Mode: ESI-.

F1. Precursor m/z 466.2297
- 57.0346:3
- 59.0139:19 = C2H3O2-
- 71.0139:35 = C3H3O2-
- 73.0297:14 = C3H5O2-
- 83.0138:9 = C4H3O2-
- 85.0296:17 = C4H5O2-
- 87.0086:3
- 89.0243:5 = C3H5O3-
- 95.0139:4
- 99.0090:5 = C4H3O3-
- 101.0246:30 = C4H5O3-
- 107.0142:6
- 113.0245:15 = C5H5O3-
- 123.0091:13
- 125.0243:24 = C6H5O3-
- 161.0459:17 = C6H9O5-
- 166.9978:4
- 169.0144:29 = C7H5O5-
- 201.0183:3
- 217.0150:3
- 245.0093:4
- 275.0185:5
- 291.1815:100 = C14H27O6- loss of C6H9NO5
- 291.2149:5
- 292.1848:4
- 299.9897:3
- 300.9985:23
- 366.6643:3
- 423.2243:41 = C19H35O10- loss of HNCO
- 424.2290:4
Annotation?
Tentative composition C20H36NO11-. CE 27.5.

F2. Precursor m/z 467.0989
- 57.0345:13 = C3H5O-
- 83.0140:5 = C4H3O2-
- 105.0349:4 = C7H5O-
- 109.0296:14 = C6H5O2-
- 123.0088:5
- 125.0246:100 = C6H5O3-
- 126.0279:3
- 133.0299:7 = C8H5O2-
- 134.0378:4
- 135.0454:77 = C8H7O2-
- 136.0489:4
- 137.0245:34 = C7H5O3-
- 139.0403:6 = C7H7O3-
- 151.0402:3
- 161.0246:48 = C9H5O3-
- 165.0195:6 = C8H5O4-
- 167.0351:6 = C8H7O4-
- 169.0145:16 = C7H5O5-
- 175.0403:10 = C10H7O3-
- 177.0193:5 = C9H5O4-
- 177.0557:3
- 179.0352:98 = C9H7O4-
- 180.0389:4
- 189.0192:6
- 203.0354:15 = C11H7O4-
- 217.0140:7
- 219.0657:3
- 231.0305:3
- 269.0457:4
- 275.0208:4 = C13H7O7- loss of C11H12O3
- 285.0771:6 = C16H13O5- loss of C8H6O5
- 287.0563:3
- 300.9987:3
- 305.0671:22 = C15H13O7- loss of C9H6O3
- 357.0616:7 = C18H13O8- loss of C6H6O2
- 467.0992:9 = precursor
Best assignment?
The ion is C24H19O10-. Class: Flavonoids. CE 27.5.

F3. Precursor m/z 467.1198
- 57.0345:6 = C3H5O-
- 83.0140:5 = C4H3O2-
- 107.0141:4
- 109.0297:14 = C6H5O2-
- 121.0295:5 = C7H5O2-
- 123.0092:10
- 124.0169:5
- 125.0246:100 = C6H5O3-
- 126.0277:4
- 132.0458:5
- 137.0246:29 = C7H5O3-
- 138.0322:5
- 139.0403:18 = C7H7O3-
- 151.0403:4 = C8H7O3-
- 152.0119:4
- 153.0197:5 = C7H5O4-
- 161.0245:12 = C9H5O3-
- 164.0116:8
- 165.0196:21 = C8H5O4-
- 167.0352:30 = C8H7O4-
- 169.0144:19 = C7H5O5-
- 175.0401:4
- 177.0194:5 = C9H5O4-
- 177.0554:4
- 179.0351:17 = C9H7O4-
- 203.0347:4
- 204.0428:4
- 219.0651:16
- 221.0461:7 = C11H9O5-
- 261.0771:14 = C14H13O5-
- 275.0208:5 = C13H7O7- loss of C8H16O5
- 300.9984:5
- 305.0669:80 = C15H13O7- loss of C6H10O5
- 306.0713:5
- 329.0863:5
- 467.1245:49 = precursor
Which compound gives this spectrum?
Ion C21H23O12-, likely [M-H]- of C21H24O12; structure open. Class: Flavonoids. CE 27.5.

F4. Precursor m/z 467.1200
- 83.0138:10 = C4H3O2-
- 97.0298:7 = C5H5O2-
- 107.0141:12
- 107.0503:7 = C7H7O-
- 108.0222:12 = C6H4O2-•
- 109.0296:61 = C6H5O2-
- 121.0298:13 = C7H5O2-
- 123.0089:13
- 123.0454:16 = C7H7O2-
- 125.0247:100 = C6H5O3-
- 137.0247:68 = C7H5O3-
- 149.0248:9 = C8H5O3-
- 151.0402:56 = C8H7O3-
- 152.0121:14 = C7H4O4-•
- 153.0197:10 = C7H5O4-
- 161.0247:11 = C9H5O3-
- 165.0198:9 = C8H5O4-
- 167.0355:10 = C8H7O4-
- 169.0145:66 = C7H5O5-
- 175.0407:11 = C10H7O3-
- 177.0194:80 = C9H5O4-
- 179.0350:18 = C9H7O4-
- 203.0719:7 = C12H11O3-
- 205.0507:7 = C11H9O4-
- 245.0829:12 = C14H13O4-
- 259.0610:14 = C14H11O5-
- 275.0195:16 = C13H7O7- loss of C8H16O5
- 287.0563:60 = C15H11O6- loss of C6H12O6
- 289.0721:74 = C15H13O6- loss of C6H10O6
- 300.9992:16
- 305.0661:8
- 313.0576:8 = C13H13O9- loss of C8H10O3
- 329.0903:8
- 341.0880:13 = C15H17O9- loss of C6H6O3
- 423.0952:7 = C19H19O11- loss of C2H4O
- 467.1236:19 = precursor
Identity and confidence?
Ion C21H23O12-, likely [M-H]- of C21H24O12; structure open. CE 27.5.

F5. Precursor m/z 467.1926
- 55.0412:1
- 59.0137:2 = C2H3O2-
- 67.0190:1 = C4H3O-
- 71.0138:3 = C3H3O2-
- 72.9932:1 = C2HO3-
- 85.0297:2 = C4H5O2-
- 89.0245:1 = C3H5O3-
- 95.0139:2 = C5H3O2-
- 101.0245:2 = C4H5O3-
- 107.0141:3
- 111.0089:2 = C5H3O3-
- 113.0247:1 = C5H5O3-
- 123.0089:13
- 125.0246:16 = C6H5O3-
- 127.0039:1 = C5H3O4-
- 136.9880:2
- 139.0039:7
- 140.0117:3 = C6H4O4-•
- 151.0037:10
- 153.0202:1 = C7H5O4-
- 168.0065:4 = C7H4O5-•
- 169.0144:19 = C7H5O5-
- 176.0411:1
- 182.2035:1
- 211.0253:1 = C9H7O6-
- 275.0198:1
- 451.3937:1
- 467.1924:100 = precursor
Which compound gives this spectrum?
Ion C23H31O10-, likely [M-H]- of C23H32O10; structure open. CE 27.5.
Candidates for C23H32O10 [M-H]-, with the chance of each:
- CC1=CCC(C(C)(C)OC2OC(COC(=O)c3cc(O)c(O)c(O)c3)C(O)C(O)C2O)CC1 12%
- CC1(C)C2CCC1(C)C(OC1OC(COC(=O)c3cc(O)c(O)c(O)c3)C(O)C(O)C1O)C2 (in silico) 3%
- none of these 85%

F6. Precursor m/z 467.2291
- 72.9931:21 = C2HO3-
- 75.0088:33 = C2H3O3-
- 99.0091:9 = C4H3O3-
- 107.0142:13
- 112.9883:10 = C4HO4-
- 123.0091:19
- 125.0245:66 = C6H5O3-
- 135.0302:56 = C4H7O5-
- 142.9988:16 = C5H3O5-
- 147.0459:9 = C9H7O2-
- 165.1284:14 = C11H17O-
- 166.9990:12
- 169.0144:100 = C7H5O5-
- 170.0180:10
- 173.0100:9 = C6H5O6-
- 174.0169:62 = C6H6O6-•
- 175.0238:9
- 229.0150:8
- 257.0088:8
- 273.0051:12
- 275.0198:43
- 277.2183:26 = C18H29O2- loss of C6H6O7
- 293.2127:15 = C18H29O3- loss of C6H6O6
- 300.9992:42
- 302.0038:8
- 305.2117:38 = C19H29O3- loss of C5H6O6
- 331.1918:49 = C20H27O4- loss of C4H8O5
- 345.2089:29
- 349.2026:17 = C20H29O5- loss of C4H6O4
- 369.2066:9 = C23H29O4- loss of CH6O5
- 371.1870:31 = C22H27O5- loss of C2H8O4
- 389.1996:10
- 401.1967:14 = C23H29O6- loss of CH6O3
- 413.1963:10
- 431.2064:9
- 449.2177:9 = C24H33O8- loss of H2O
Annotation?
Ion C24H35O9-, likely [M-H]- of C24H36O9; structure open. CE 27.5.

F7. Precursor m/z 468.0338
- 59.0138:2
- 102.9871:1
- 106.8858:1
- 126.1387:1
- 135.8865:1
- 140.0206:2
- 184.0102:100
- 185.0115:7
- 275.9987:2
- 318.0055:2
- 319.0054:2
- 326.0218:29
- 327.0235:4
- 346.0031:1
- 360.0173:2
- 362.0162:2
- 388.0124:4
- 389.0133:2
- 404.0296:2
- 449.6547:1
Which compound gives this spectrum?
Not annotated. CE 27.5.

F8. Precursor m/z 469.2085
- 57.0345:2
- 59.0139:28 = C2H3O2-
- 67.0189:1
- 68.9983:2
- 71.0139:3
- 83.0139:8 = C4H3O2-
- 85.0297:2
- 89.0248:2
- 97.0296:3
- 101.0243:2
- 107.0141:2
- 109.0299:5 = C6H5O2-
- 111.0091:2
- 113.0244:3
- 123.0091:2
- 123.0454:2
- 123.0819:2
- 125.0246:27 = C6H5O3-
- 139.0407:2
- 149.0247:3
- 149.0975:2
- 151.0036:7
- 151.1132:13 = C10H15O-
- 153.0196:49 = C7H5O4-
- 165.0196:2
- 165.0922:6 = C10H13O2-
- 169.0146:7 = C7H5O5-
- 178.9983:2
- 203.1441:17 = C14H19O-
- 247.1341:100 = C15H19O3-
- 248.1377:6
- 261.1500:2
- 289.0723:2
- 289.1443:5 = C17H21O4- loss of C6H12O6
- 317.0664:17
- 425.1462:4 = C20H25O10- loss of C3H8
Which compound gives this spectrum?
Ion C23H33O10-, likely [M+CH3COO]- of C21H30O8; structure open. CE 27.5.

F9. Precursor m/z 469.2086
- 55.0188:1
- 59.0139:38 = C2H3O2-
- 61.9884:2
- 71.0138:6 = C3H3O2-
- 73.0295:52 = C3H5O2-
- 75.0087:2
- 82.9542:2
- 85.0297:3
- 87.0452:2
- 89.0244:5 = C3H5O3-
- 95.0140:2
- 97.0296:7 = C5H5O2-
- 101.0245:5 = C4H5O3-
- 113.0245:10 = C5H5O3-
- 119.0352:5 = C4H7O4-
- 123.0090:2
- 125.0248:4
- 137.0249:2
- 161.0461:2
- 169.0141:6 = C7H5O5-
- 190.0983:1
- 203.1445:5 = C14H19O-
- 243.1386:3
- 247.1341:100 = C15H19O3-
- 248.1380:7
- 261.1499:6 = C16H21O3-
- 289.1445:5 = C17H21O4- loss of C6H12O6
- 342.2231:2
Annotation?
The ion is C23H33O10-. CE 27.5.

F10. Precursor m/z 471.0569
- 57.0345:5 = C3H5O-
- 65.0031:2
- 83.0139:4
- 93.0348:2
- 107.0139:4
- 109.0296:3
- 119.0504:5 = C8H7O-
- 121.0294:1
- 123.0089:2
- 125.0246:44 = C6H5O3-
- 126.0279:1
- 137.0246:5 = C7H5O3-
- 139.0401:3
- 145.0296:5 = C9H5O2-
- 147.0092:3
- 151.0039:13
- 152.0118:2
- 153.0196:9 = C7H5O4-
- 161.0242:2
- 163.0398:5 = C9H7O3-
- 165.0195:6 = C8H5O4-
- 167.0354:3
- 168.0066:1
- 169.0144:17 = C7H5O5-
- 175.0038:16
- 178.9987:16
- 181.0139:1
- 191.0351:11 = C10H7O4-
- 193.0143:100 = C9H5O5-
- 194.0177:4
- 215.0351:8 = C12H7O4-
- 233.0459:2
- 257.0453:5 = C14H9O5-
- 301.0354:17 = C15H9O7- loss of C7H6O5
- 307.0824:1
- 319.0464:20 = C15H11O8- loss of C7H4O4
What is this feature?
Ion C22H15O12-, likely [M-H]- of C22H16O12; structure open. CE 27.5.

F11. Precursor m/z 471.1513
- 58.0058:1
- 59.0138:18 = C2H3O2-
- 67.0188:1
- 71.0138:12 = C3H3O2-
- 72.9933:1
- 83.0141:1 = C4H3O2-
- 85.0296:3 = C4H5O2-
- 89.0246:14 = C3H5O3-
- 95.0142:3 = C5H3O2-
- 96.9603:5
- 97.0297:1
- 101.0245:13 = C4H5O3-
- 107.0140:5
- 111.0088:1
- 113.0245:5 = C5H5O3-
- 119.0352:7 = C4H7O4-
- 123.0090:15
- 125.0246:17 = C6H5O3-
- 139.0039:5
- 139.0765:10 = C8H11O2-
- 140.0116:3 = C6H4O4-•
- 141.0193:2 = C6H5O4-
- 151.0036:7
- 153.0195:1
- 168.0064:2
- 169.0145:18 = C7H5O5-
- 170.0177:1
- 211.0242:5 = C9H7O6-
- 247.0240:1
- 271.0461:4 = C11H11O8-
- 273.0029:1
- 300.9980:1
- 319.1398:31 = C14H23O8- loss of C7H4O4
- 320.1426:2
- 453.1418:4 = C21H25O11- loss of H2O
- 471.1510:100 = precursor
Best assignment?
The ion is C21H27O12-. CE 27.5.

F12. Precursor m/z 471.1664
- 57.0345:16 = C3H5O-
- 59.0139:4
- 83.0139:9 = C4H3O2-
- 95.0503:4
- 109.0295:17 = C6H5O2-
- 111.0088:3
- 123.0454:5 = C7H7O2-
- 125.0246:100 = C6H5O3-
- 126.0282:3
- 137.0246:79 = C7H5O3-
- 137.0971:4 = C9H13O-
- 138.0278:3
- 145.0296:21 = C9H5O2-
- 146.0369:4
- 149.0245:10 = C8H5O3-
- 155.1079:38 = C9H15O2-
- 159.0451:12 = C10H7O2-
- 161.0248:4
- 161.0610:11 = C10H9O2-
- 179.0351:4
- 183.0455:3
- 185.0609:7 = C12H9O2-
- 187.0400:6 = C11H7O3-
- 199.0976:30 = C10H15O4-
- 201.0562:4 = C12H9O3-
- 203.0715:10 = C12H11O3-
- 205.0504:3
- 227.0713:5 = C14H11O3-
- 245.0825:6 = C14H13O4-
- 253.0509:16 = C15H9O4-
- 271.0612:49 = C15H11O5-
- 272.0645:3
- 289.0719:39 = C15H13O6- loss of C10H14O3
- 321.1343:17 = C17H21O6- loss of C8H6O3
- 427.1760:9 = C24H27O7- loss of CO2
- 471.1654:16 = precursor
Best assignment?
The ion is C25H27O9-. CE 27.5.

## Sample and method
Species named by the depositors: Persicaria chinensis
Acquired on: Q Exactive
Title: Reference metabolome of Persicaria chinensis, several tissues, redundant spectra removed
